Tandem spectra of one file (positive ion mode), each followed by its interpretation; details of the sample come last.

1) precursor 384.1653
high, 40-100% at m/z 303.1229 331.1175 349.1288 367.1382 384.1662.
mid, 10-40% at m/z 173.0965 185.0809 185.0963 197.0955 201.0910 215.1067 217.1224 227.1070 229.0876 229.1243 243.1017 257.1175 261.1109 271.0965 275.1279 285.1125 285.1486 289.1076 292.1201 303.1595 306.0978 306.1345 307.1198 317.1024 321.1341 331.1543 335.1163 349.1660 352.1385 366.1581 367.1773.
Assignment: Composition C18H26NO8+; not identified further. (p = 1.00). Observed at 290 s.
Fragment ions: 173.0965 C12H13O+ | 185.0809 C9H13O4+ | 185.0963 C13H13O+ | 197.0955 C14H13O+ | 201.0910 C13H13O2+ | 215.1067 C14H15O2+ | 217.1224 C14H17O2+ | 227.1070 C15H15O2+ | 243.1017 C15H15O3+ | 257.1175 C16H17O3+ | 271.0965 C16H15O4+ | 275.1279 C16H19O4+ | 285.1125 C17H17O4+ loss of CH9NO4 | 289.1076 C16H17O5+ loss of C2H9NO3 | 303.1229 C17H19O5+ loss of CH7NO3 | 306.0978 C15H16NO6+ loss of C3H10O2 | 306.1345 C16H20NO5+ loss of C2H6O3 | 317.1024 C17H17O6+ loss of CH9NO2 | 321.1341 C17H21O6+ loss of CH5NO2 | 331.1175 C18H19O6+ loss of 2 H2O + NH3 | 349.1288 C18H21O7+ loss of H2O + NH3 | 352.1385 C17H22NO7+ loss of CH4O | 367.1382 C18H23O8+ loss of NH3 | 384.1662 precursor

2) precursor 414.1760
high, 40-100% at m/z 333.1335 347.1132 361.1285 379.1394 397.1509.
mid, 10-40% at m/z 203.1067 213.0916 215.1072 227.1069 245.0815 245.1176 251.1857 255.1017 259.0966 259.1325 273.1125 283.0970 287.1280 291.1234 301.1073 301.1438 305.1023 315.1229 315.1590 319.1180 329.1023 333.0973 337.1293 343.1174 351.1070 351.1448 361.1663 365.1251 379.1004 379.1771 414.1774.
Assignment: Ion C19H28NO9+, likely [M+NH4]+ of C19H24O9; structure open. (p = 0.94). Observed at 293 s.
Fragment ions: 203.1067 C13H15O2+ | 213.0916 C14H13O2+ | 215.1072 C14H15O2+ | 227.1069 C15H15O2+ | 245.1176 C15H17O3+ | 255.1017 C16H15O3+ | 259.1325 C16H19O3+ | 273.1125 C16H17O4+ | 283.0970 C17H15O4+ | 287.1280 C17H19O4+ | 291.1234 C16H19O5+ | 301.1073 C17H17O5+ | 301.1438 C18H21O4+ | 305.1023 C16H17O6+ | 315.1229 C18H19O5+ loss of CH9NO4 | 319.1180 C17H19O6+ loss of C2H9NO3 | 329.1023 C18H17O6+ loss of CH11NO3 | 333.0973 C17H17O7+ loss of C2H11NO2 | 333.1335 C18H21O6+ loss of CH7NO3 | 337.1293 C17H21O7+ loss of C2H7NO2 | 343.1174 C19H19O6+ loss of H9NO3 | 347.1132 C18H19O7+ loss of CH9NO2 | 351.1070 C17H19O8+ loss of C2H9NO | 351.1448 C18H23O7+ loss of CH5NO2 | 361.1285 C19H21O7+ loss of 2 H2O + NH3 | 379.1394 C19H23O8+ loss of H2O + NH3 | 414.1774 precursor

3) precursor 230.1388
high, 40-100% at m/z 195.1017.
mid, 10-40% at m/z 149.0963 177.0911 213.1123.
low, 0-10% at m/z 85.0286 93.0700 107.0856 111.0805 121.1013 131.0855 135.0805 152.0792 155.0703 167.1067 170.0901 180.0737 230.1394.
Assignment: Composition C11H20NO4+; not identified further. (p = 1.00). Observed at 293 s.
Fragment ions: 135.0805 C9H11O+ loss of C2H9NO3 | 149.0963 C10H13O+ loss of CH7NO3 | 177.0911 C11H13O2+ loss of 2 H2O + NH3 | 195.1017 C11H15O3+ loss of H2O + NH3 | 213.1123 C11H17O4+ loss of NH3 | 230.1394 precursor

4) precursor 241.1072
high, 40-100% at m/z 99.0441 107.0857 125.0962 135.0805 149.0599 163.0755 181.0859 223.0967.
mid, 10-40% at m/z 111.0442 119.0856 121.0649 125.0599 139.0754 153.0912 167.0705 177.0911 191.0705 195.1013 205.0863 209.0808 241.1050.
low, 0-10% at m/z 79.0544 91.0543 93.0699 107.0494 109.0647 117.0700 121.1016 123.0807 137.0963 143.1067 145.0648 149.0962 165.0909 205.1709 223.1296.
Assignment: Composition C12H17O5+; not identified further. (p = 0.99). Observed at 289 s.
Fragment ions: 79.0544 C6H7+ | 91.0543 C7H7+ | 93.0699 C7H9+ | 99.0441 C5H7O2+ | 107.0494 C7H7O+ | 107.0857 C8H11+ | 109.0647 C7H9O+ | 111.0442 C6H7O2+ | 117.0700 C9H9+ | 119.0856 C9H11+ | 121.0649 C8H9O+ | 121.1016 C9H13+ | 123.0807 C8H11O+ | 125.0599 C7H9O2+ | 125.0962 C8H13O+ | 135.0805 C9H11O+ | 137.0963 C9H13O+ | 139.0754 C8H11O2+ | 143.1067 C8H15O2+ loss of C4H2O3 | 145.0648 C10H9O+ loss of C2H8O4 | 149.0599 C9H9O2+ loss of C3H8O3 | 149.0962 C10H13O+ loss of C2H4O4 | 153.0912 C9H13O2+ loss of C3H4O3 | 163.0755 C10H11O2+ loss of C2H6O3 | 165.0909 C10H13O2+ loss of C2H4O3 | 167.0705 C9H11O3+ loss of C3H6O2 | 177.0911 C11H13O2+ loss of CH2O2 + H2O | 181.0859 C10H13O3+ loss of C2H4O2 | 191.0705 C11H11O3+ loss of CH6O2 | 195.1013 C11H15O3+ loss of CH2O2 | 205.0863 C12H13O3+ loss of 2 H2O | 209.0808 C11H13O4+ loss of CH4O | 223.0967 C12H15O4+ loss of H2O | 241.1050 precursor

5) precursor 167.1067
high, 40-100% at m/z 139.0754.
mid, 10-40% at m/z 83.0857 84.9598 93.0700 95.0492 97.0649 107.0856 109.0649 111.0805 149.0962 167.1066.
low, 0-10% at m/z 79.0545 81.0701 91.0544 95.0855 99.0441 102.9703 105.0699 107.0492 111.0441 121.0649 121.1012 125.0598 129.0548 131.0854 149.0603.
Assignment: Composition C10H15O2+; not identified further. (p = 1.00). Observed at 291 s.
Fragment ions: 83.0857 C6H11+ loss of C4H4O2 | 93.0700 C7H9+ loss of C3H6O2 | 95.0492 C6H7O+ loss of C4H8O | 97.0649 C6H9O+ loss of C4H6O | 107.0856 C8H11+ loss of C2H4O2 | 109.0649 C7H9O+ loss of C3H6O | 111.0441 C6H7O2+ loss of C4H8 | 111.0805 C7H11O+ loss of C3H4O | 121.0649 C8H9O+ loss of C2H6O | 121.1012 C9H13+ loss of CH2O2 | 125.0598 C7H9O2+ loss of C3H6 | 139.0754 C8H11O2+ loss of C2H4 | 149.0962 C10H13O+ loss of H2O | 167.1066 precursor

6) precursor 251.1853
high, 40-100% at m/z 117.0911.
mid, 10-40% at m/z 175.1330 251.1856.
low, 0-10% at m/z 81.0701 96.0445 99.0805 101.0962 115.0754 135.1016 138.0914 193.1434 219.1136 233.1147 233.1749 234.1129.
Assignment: Composition C12H27O5+; not identified further. Class: Organooxygen compounds. (p = 1.00). Observed at 290 s.
Fragment ions: 99.0805 C6H11O+ | 117.0911 C6H13O2+ | 175.1330 C9H19O3+ loss of C3H8O2 | 251.1856 precursor

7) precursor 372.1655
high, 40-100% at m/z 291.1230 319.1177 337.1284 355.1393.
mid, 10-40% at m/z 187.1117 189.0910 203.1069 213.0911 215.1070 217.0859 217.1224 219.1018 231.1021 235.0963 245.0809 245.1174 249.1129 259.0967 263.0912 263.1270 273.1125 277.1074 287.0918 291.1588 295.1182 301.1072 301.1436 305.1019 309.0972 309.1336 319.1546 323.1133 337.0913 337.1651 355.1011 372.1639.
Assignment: Ion C17H26NO8+, likely [M+NH4]+ of C17H22O8; structure open. (p = 0.99). Observed at 291 s.
Fragment ions: 187.1117 C13H15O+ | 189.0910 C12H13O2+ | 203.1069 C13H15O2+ | 213.0911 C14H13O2+ | 215.1070 C14H15O2+ | 217.1224 C14H17O2+ | 219.1018 C13H15O3+ | 231.1021 C14H15O3+ | 235.0963 C13H15O4+ | 245.0809 C14H13O4+ | 245.1174 C15H17O3+ | 249.1129 C14H17O4+ | 259.0967 C15H15O4+ | 263.0912 C14H15O5+ | 263.1270 C15H19O4+ | 273.1125 C16H17O4+ loss of CH9NO4 | 277.1074 C15H17O5+ loss of C2H9NO3 | 287.0918 C16H15O5+ loss of CH11NO3 | 291.1230 C16H19O5+ loss of CH7NO3 | 295.1182 C15H19O6+ loss of C2H7NO2 | 301.1072 C17H17O5+ loss of H9NO3 | 305.1019 C16H17O6+ loss of CH9NO2 | 309.0972 C15H17O7+ loss of C2H9NO | 309.1336 C16H21O6+ loss of CH5NO2 | 319.1177 C17H19O6+ loss of 2 H2O + NH3 | 323.1133 C16H19O7+ loss of CH7NO | 337.1284 C17H21O7+ loss of H2O + NH3 | 355.1393 C17H23O8+ loss of NH3 | 372.1639 precursor

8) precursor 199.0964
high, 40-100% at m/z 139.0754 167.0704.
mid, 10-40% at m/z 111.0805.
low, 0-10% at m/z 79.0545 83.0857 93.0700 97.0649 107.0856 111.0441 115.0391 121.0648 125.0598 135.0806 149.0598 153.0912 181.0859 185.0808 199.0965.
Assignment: Composition C10H15O4+; not identified further. (p = 1.00). Observed at 291 s.
Fragment ions: 93.0700 C7H9+ | 97.0649 C6H9O+ | 111.0805 C7H11O+ loss of C3H4O3 | 121.0648 C8H9O+ loss of C2H6O3 | 139.0754 C8H11O2+ loss of C2H4O2 | 167.0704 C9H11O3+ loss of CH4O | 199.0965 precursor

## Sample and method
Source given for the study: environmental samples
Preparation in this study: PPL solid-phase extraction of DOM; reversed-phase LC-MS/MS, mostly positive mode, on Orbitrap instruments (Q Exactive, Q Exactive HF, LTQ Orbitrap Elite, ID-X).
Sample: method: laboratory 1; material: algae extract 15% in marine DOM; extract: PPL solid-phase extraction
Dataset: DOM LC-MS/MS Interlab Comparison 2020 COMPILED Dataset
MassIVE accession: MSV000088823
